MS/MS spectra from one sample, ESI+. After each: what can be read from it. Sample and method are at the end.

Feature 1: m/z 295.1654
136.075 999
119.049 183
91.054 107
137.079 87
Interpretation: Diagnostic: 136.075 tyrosine immonium, 91.054 benzyl/tropylium. [M+H]+, C15H22N2O4, CC(C)CC(NC(=O)C(N)Cc1ccc(O)cc1)C(=O)O, H-Tyr-Leu-OH [level 2] Could also be H-Tyr-Ile-OH (CCC(C)C(NC(=O)C(N)Cc1ccc(O)cc1)C(=O)O). Belongs to Organic acids and derivatives > Carboxylic acids and derivatives. Observed at 124 s.

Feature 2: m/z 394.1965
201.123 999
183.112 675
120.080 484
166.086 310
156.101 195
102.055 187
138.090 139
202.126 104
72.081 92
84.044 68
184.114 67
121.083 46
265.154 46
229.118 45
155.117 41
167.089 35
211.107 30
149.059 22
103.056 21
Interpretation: Assigned ions: 201.123 C9H17N2O3+, 183.112 C9H15N2O2+. Putatively Glu-Val-Phe (C19H27N3O6, [M+H]+): CC(C)C(NC(=O)C(N)CCC(=O)O)C(=O)NC(Cc1ccccc1)C(=O)O. Class: Organic Polymers > Polypeptides. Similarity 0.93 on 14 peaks. Observed at 192 s.

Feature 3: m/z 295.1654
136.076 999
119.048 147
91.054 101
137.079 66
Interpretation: Characteristic ions: 136.076 tyrosine immonium, 91.054 benzyl/tropylium. H-Tyr-Leu-OH, C15H22N2O4, [M+H]+, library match (level 2). SMILES CC(C)CC(NC(=O)C(N)Cc1ccc(O)cc1)C(=O)O Alternative with the same formula: H-Tyr-Ile-OH (CCC(C)C(NC(=O)C(N)Cc1ccc(O)cc1)C(=O)O). Compound class: Carboxylic acids and derivatives. Observed at 122 s.

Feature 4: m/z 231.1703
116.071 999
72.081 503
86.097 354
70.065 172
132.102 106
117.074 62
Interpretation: Fragments: 116.071 C5H10NO2+, 72.081 C4H10N+. C11H23N2O3+; most likely C11H22N2O3 as [M+H]+. No structure assigned. Class: Carboxylic acids and derivatives. Observed at 70 s.

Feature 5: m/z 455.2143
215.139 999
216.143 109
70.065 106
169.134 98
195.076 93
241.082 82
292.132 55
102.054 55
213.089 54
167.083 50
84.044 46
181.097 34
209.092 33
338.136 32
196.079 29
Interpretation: C20H31N4O8+; most likely C20H30N4O8 as [M+H]+. No structure assigned. Class: Polypeptides. Observed at 159 s.
Candidates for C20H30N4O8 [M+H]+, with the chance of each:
CC(C)C(NC(=O)C1CCCN1C(=O)C(CCC(=O)O)NC(=O)C1CCC(=O)N1)C(=O)O (in silico) (0.22)
something else (0.78)

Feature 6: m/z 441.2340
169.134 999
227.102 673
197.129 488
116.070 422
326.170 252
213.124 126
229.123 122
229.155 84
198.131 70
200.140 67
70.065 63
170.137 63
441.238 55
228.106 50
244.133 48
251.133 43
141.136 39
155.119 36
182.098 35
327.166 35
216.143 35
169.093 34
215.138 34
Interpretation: C20H33N4O7+; most likely C20H32N4O7 as [M+H]+. No structure assigned. Class: Polypeptides. Observed at 65 s.
Candidates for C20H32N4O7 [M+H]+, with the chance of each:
CC(C)C(NC(=O)C1CCCN1)C(=O)NC(CCC(=O)O)C(=O)N1CCCC1C(=O)O (in silico) (0.22)
something else (0.78)

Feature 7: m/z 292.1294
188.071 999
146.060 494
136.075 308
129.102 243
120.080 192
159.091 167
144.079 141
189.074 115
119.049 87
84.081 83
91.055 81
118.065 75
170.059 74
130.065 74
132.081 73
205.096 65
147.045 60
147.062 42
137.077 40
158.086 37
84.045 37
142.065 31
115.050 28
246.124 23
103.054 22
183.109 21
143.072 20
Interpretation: Peaks explained: 188.071 C11H10NO2+, 146.060 C9H8NO+. Composition C14H18N3O4+; not identified further. Class: Carboxylic acids and derivatives. Observed at 90 s.
Candidates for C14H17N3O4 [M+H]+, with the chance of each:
NC(CO)C(=O)NC(Cc1c[nH]c2ccccc12)C(=O)O (0.30)
Trp-Ser, NC(Cc1c[nH]c2ccccc12)C(=O)NC(CO)C(=O)O (0.03)
something else (0.67)

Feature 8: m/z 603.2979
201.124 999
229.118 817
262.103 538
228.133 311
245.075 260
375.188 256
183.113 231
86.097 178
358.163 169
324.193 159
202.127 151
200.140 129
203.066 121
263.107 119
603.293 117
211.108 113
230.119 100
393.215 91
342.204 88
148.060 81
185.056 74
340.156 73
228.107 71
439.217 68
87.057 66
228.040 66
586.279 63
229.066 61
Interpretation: Main product ions: 262.103 C9H16N3O6+, 228.133 C10H18N3O3+, 201.124 C9H17N2O3+, 183.113 C9H15N2O2+. C25H43N6O11+; most likely C25H42N6O11 as [M+H]+. No structure assigned. Observed at 128 s.

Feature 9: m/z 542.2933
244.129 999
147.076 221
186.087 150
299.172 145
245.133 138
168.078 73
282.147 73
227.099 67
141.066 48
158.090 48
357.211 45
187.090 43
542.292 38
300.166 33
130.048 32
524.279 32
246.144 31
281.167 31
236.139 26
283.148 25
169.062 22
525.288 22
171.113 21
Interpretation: Peaks explained: 244.129 C10H18N3O4+, 147.076 C5H11N2O3+. C23H40N7O8+; most likely C23H39N7O8 as [M+H]+. No structure assigned. Class: Polypeptides. Observed at 111 s.
Candidates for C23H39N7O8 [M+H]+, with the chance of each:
CC(C)CC(NC(=O)CNC(=O)C(N)CCC(N)=O)C(=O)N1CCCC1C(=O)NC(CCC(N)=O)C(=O)O (in silico) (0.10)
CCC(C)C(NC(=O)CNC(=O)C(N)CCC(N)=O)C(=O)N1CCCC1C(=O)NC(CCC(N)=O)C(=O)O (in silico) (0.03)
something else (0.87)

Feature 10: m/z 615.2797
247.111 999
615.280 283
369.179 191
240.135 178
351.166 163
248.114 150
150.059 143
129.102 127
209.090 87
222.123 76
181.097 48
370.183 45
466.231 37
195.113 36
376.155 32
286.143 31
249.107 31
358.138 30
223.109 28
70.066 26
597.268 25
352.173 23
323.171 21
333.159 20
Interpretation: Main product ions: 351.166 C16H23N4O5+, 150.059 C5H12NO2S+. C26H43N6O9S+; most likely C26H42N6O9S as [M+H]+. No structure assigned. Class: Polypeptides. Observed at 103 s.
Candidates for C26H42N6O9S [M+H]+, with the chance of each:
CSCCC(NC(=O)C1CCCN1C(=O)C(CCC(=O)O)NC(=O)C(CCCCN)NC(=O)C1CCC(=O)N1)C(=O)O (in silico) (0.23)
something else (0.77)

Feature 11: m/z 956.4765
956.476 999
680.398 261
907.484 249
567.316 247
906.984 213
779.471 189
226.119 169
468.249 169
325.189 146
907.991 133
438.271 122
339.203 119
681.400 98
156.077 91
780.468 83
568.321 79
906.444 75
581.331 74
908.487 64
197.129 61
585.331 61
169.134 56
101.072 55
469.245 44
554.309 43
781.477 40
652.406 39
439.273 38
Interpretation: No confident match or formula. Observed at 240 s.

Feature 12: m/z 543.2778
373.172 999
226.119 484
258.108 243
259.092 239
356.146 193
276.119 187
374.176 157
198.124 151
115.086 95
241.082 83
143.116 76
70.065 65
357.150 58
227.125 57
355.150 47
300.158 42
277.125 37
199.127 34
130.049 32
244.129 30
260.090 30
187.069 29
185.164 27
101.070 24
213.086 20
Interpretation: Fragments: 373.172 C15H25N4O7+, 258.108 C10H16N3O5+, 226.119 C10H16N3O3+. C23H39N6O9+; most likely C23H38N6O9 as [M+H]+. No structure assigned. Observed at 139 s.
Candidates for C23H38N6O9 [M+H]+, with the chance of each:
CCC(C)C(NC(=O)CN)C(=O)N1CCCC1C(=O)NC(CCC(N)=O)C(=O)NC(CCC(=O)O)C(=O)O (in silico) (0.12)
CC(C)CC(NC(=O)CN)C(=O)N1CCCC1C(=O)NC(CCC(N)=O)C(=O)NC(CCC(=O)O)C(=O)O (in silico) (0.09)
something else (0.79)

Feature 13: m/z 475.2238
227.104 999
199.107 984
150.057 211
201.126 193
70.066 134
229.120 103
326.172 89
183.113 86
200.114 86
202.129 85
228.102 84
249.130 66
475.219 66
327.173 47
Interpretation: Peaks explained: 327.173 C16H27N2O3S+, 249.130 C15H21OS+, 199.107 C9H15N2O3+, 183.113 C9H15N2O2+, 150.057 C5H12NO2S+, 70.066 C4H8N+. C20H35N4O7S+; most likely C20H34N4O7S as [M+H]+. No structure assigned. Class: Polypeptides. Observed at 148 s.
Candidates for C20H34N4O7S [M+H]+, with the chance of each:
CSCCC(NC(=O)C(NC(=O)C(CCC(=O)O)NC(=O)C1CCCN1)C(C)C)C(=O)O (in silico) (0.23)
something else (0.77)

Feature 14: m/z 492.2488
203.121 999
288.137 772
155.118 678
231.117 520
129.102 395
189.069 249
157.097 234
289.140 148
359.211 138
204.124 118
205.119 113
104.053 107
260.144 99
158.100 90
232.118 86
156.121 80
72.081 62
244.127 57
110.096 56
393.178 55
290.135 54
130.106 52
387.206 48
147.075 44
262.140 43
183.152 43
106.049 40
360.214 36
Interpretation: Main product ions: 288.137 C12H22N3O3S+, 203.121 C9H19N2OS+, 157.097 C7H13N2O2+, 155.118 C8H15N2O+. C20H38N5O7S+; most likely C20H37N5O7S as [M+H]+. No structure assigned. Class: Polypeptides. Observed at 170 s.
Candidates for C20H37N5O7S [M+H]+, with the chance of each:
CSCCC(NC(=O)C(N)C(C)C)C(=O)NCC(=O)NC(C(=O)NC(CO)C(=O)O)C(C)C (in silico) (0.15)
something else (0.85)

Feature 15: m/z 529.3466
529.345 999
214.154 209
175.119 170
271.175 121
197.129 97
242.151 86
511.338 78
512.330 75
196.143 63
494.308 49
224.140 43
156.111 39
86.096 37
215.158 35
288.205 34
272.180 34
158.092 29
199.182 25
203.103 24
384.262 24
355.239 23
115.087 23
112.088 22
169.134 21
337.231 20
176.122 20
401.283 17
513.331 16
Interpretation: Fragments: 271.175 C12H23N4O3+, 214.154 C10H20N3O2+, 175.119 C6H15N4O2+. C23H45N8O6+; most likely C23H44N8O6 as [M+H]+. No structure assigned. Class: Polypeptides. Observed at 96 s.

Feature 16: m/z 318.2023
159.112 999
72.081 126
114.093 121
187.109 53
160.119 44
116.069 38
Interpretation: Fragments: 159.112 C7H15N2O2+, 72.081 C4H10N+. C14H28N3O5+; most likely C14H27N3O5 as [M+H]+. No structure assigned. Class: Carboxylic acids and derivatives. Observed at 151 s.
Candidates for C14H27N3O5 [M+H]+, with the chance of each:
Ser-Val-Leu, CC(C)CC(NC(=O)C(NC(=O)C(N)CO)C(C)C)C(=O)O (0.15)
Ser-Val-Ile, CCC(C)C(NC(=O)C(NC(=O)C(N)CO)C(C)C)C(=O)O (0.12)
something else (0.73)

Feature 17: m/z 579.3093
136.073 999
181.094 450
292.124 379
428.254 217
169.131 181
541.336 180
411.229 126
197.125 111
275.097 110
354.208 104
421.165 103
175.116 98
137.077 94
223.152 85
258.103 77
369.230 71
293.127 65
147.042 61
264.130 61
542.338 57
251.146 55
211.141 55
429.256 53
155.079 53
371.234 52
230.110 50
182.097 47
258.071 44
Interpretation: Unknown. Observed at 220 s.

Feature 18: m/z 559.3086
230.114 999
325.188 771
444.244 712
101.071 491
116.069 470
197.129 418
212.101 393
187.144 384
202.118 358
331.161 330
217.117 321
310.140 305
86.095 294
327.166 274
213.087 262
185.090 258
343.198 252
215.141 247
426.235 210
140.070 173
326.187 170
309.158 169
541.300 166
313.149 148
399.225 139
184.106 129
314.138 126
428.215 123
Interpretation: Main product ions: 444.244 C19H34N5O7+, 325.188 C15H25N4O4+, 230.114 C9H16N3O4+, 197.129 C10H17N2O2+, 187.144 C9H19N2O2+, 101.071 C4H9N2O+. C24H43N6O9+; most likely C24H42N6O9 as [M+H]+. No structure assigned. Observed at 68 s.
Candidates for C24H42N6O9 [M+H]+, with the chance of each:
CCC(C)C(N)C(=O)NC(C(=O)NC(CCC(N)=O)C(=O)NC(C(=O)N1CCCC1C(=O)O)C(C)O)C(C)O (in silico) (0.11)
CC(C)CC(N)C(=O)NC(C(=O)NC(CCC(N)=O)C(=O)NC(C(=O)N1CCCC1C(=O)O)C(C)O)C(C)O (in silico) (0.03)
something else (0.86)

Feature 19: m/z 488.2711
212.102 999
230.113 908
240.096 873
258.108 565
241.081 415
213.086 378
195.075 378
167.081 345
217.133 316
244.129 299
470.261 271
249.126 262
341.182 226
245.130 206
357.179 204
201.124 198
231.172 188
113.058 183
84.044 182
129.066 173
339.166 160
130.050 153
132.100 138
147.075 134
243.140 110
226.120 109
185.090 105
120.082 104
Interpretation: Main product ions: 258.108 C10H16N3O5+, 241.081 C10H13N2O5+, 230.113 C9H16N3O4+, 213.086 C9H13N2O4+, 212.102 C9H14N3O3+, 167.081 C8H11N2O2+. C21H38N5O8+; most likely C21H37N5O8 as [M+H]+. No structure assigned. Observed at 186 s.
Candidates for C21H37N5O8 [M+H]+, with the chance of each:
CC(C)CC(NC(=O)C(NC(=O)C(CCC(=O)O)NC(=O)C(N)CCC(N)=O)C(C)C)C(=O)O (in silico) (0.08)
CCC(C)C(NC(=O)C(NC(=O)C(CCC(=O)O)NC(=O)C(N)CCC(N)=O)C(C)C)C(=O)O (in silico) (0.05)
something else (0.87)

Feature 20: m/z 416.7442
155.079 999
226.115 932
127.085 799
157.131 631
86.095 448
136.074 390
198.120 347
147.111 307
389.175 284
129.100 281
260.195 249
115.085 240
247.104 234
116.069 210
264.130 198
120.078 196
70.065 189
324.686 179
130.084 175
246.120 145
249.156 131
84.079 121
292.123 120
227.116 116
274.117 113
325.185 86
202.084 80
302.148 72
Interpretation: No confident match or formula. Observed at 215 s.

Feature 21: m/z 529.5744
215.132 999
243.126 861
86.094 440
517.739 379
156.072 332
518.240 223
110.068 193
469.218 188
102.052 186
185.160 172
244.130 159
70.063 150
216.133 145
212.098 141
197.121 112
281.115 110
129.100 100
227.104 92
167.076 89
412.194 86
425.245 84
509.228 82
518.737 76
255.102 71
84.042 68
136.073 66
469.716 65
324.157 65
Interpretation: No annotation. Observed at 225 s.

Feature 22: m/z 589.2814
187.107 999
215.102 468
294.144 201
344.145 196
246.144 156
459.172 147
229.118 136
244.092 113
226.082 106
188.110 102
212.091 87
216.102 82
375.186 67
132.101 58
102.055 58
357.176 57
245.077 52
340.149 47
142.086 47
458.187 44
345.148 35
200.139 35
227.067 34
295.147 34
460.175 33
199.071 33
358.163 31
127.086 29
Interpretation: Fragments: 294.144 C14H20N3O4+, 215.102 C9H15N2O4+, 187.107 C8H15N2O3+. C24H41N6O11+; most likely C24H40N6O11 as [M+H]+. No structure assigned. Observed at 190 s.
Candidates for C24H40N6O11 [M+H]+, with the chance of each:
CC(C)CC(NC(=O)C(CC(N)=O)NC(=O)C(CCC(=O)O)NC(=O)C(NC(=O)C(N)CC(=O)O)C(C)C)C(=O)O (in silico) (0.07)
CCC(C)C(NC(=O)C(CC(N)=O)NC(=O)C(CCC(=O)O)NC(=O)C(NC(=O)C(N)CC(=O)O)C(C)C)C(=O)O (in silico) (0.04)
something else (0.89)

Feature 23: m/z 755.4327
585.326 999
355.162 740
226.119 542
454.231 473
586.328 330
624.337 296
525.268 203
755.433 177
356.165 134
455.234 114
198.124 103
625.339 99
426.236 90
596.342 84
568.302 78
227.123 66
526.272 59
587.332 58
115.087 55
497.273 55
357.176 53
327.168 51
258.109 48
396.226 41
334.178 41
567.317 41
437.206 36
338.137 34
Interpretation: Fragment formulas: 568.302 C31H42N3O7+, 525.268 C27H41O10+, 355.162 C16H19N8O2+. C34H59N8O11+; most likely C34H58N8O11 as [M+H]+. No structure assigned. Observed at 240 s.

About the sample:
Source given for the study: food fermentation metagenome
Mass spectrometer: maXis
Preparation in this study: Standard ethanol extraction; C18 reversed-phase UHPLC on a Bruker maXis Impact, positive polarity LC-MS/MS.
Sample metadata: extract: ethanol; method: C18 RP-UHPLC, positive, maXis Impact; material: bloomy cheese; food category: Cheese_cow_soft_bloomy
Dataset: GFOP - Food - Plate7 cheese
